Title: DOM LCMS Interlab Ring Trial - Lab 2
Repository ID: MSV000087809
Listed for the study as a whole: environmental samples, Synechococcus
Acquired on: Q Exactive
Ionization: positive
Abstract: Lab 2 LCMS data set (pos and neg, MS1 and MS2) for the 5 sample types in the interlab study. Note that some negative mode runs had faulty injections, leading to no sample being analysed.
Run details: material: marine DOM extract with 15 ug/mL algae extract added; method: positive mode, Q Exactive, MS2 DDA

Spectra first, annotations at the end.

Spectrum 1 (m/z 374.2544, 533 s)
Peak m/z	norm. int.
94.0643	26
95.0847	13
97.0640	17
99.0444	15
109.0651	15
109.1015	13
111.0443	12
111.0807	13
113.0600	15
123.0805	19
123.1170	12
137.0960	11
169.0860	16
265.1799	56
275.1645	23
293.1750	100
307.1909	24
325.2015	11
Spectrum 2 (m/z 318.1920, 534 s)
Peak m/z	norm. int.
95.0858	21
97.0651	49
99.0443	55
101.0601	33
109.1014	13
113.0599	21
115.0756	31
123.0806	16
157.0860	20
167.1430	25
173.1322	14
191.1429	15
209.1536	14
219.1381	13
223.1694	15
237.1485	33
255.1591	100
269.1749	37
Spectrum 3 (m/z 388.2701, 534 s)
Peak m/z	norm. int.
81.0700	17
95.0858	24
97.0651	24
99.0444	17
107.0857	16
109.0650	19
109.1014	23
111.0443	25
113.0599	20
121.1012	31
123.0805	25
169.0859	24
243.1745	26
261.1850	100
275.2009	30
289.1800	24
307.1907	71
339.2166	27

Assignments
1 (374.2544): The ion is C19H36NO6+.
Fragment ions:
- 95.0847 = C7H11+
- 97.0640 = C6H9O+
- 99.0444 = C5H7O2+
- 109.0651 = C7H9O+
- 109.1015 = C8H13+
- 111.0443 = C6H7O2+
- 111.0807 = C7H11O+
- 113.0600 = C6H9O2+
- 123.1170 = C9H15+
- 169.0860 = C9H13O3+
- 265.1799 = C16H25O3+
- 275.1645 = C17H23O3+ (C2H13NO3 lost)
- 293.1750 = C17H25O4+ (C2H11NO2 lost)
- 307.1909 = C18H27O4+ (CH9NO2 lost)
- 325.2015 = C18H29O5+ (CH7NO lost)
2 (318.1920): Ion formula probably C15H28NO6+.
Fragment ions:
- 95.0858 = C7H11+
- 97.0651 = C6H9O+
- 99.0443 = C5H7O2+
- 101.0601 = C5H9O2+
- 109.1014 = C8H13+
- 113.0599 = C6H9O2+
- 115.0756 = C6H11O2+
- 157.0860 = C8H13O3+
- 167.1430 = C11H19O+
- 173.1322 = C13H17+
- 191.1429 = C13H19O+
- 209.1536 = C13H21O2+
- 219.1381 = C14H19O2+ (CH9NO4 lost)
- 223.1694 = C14H23O2+ (CH5NO4 lost)
- 237.1485 = C14H21O3+ (CH7NO3 lost)
- 255.1591 = C14H23O4+ (CH5NO2 lost)
3 (388.2701): The ion is C20H38NO6+. Estimated probability 0.99.
Fragment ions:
- 81.0700 = C6H9+
- 95.0858 = C7H11+
- 97.0651 = C6H9O+
- 99.0444 = C5H7O2+
- 107.0857 = C8H11+
- 109.0650 = C7H9O+
- 109.1014 = C8H13+
- 111.0443 = C6H7O2+
- 113.0599 = C6H9O2+
- 169.0859 = C9H13O3+
- 243.1745 = C17H23O+
- 261.1850 = C17H25O2+
- 275.2009 = C18H27O2+
- 289.1800 = C18H25O3+ (C2H13NO3 lost)
- 307.1907 = C18H27O4+ (C2H11NO2 lost)
- 339.2166 = C19H31O5+ (CH7NO lost)
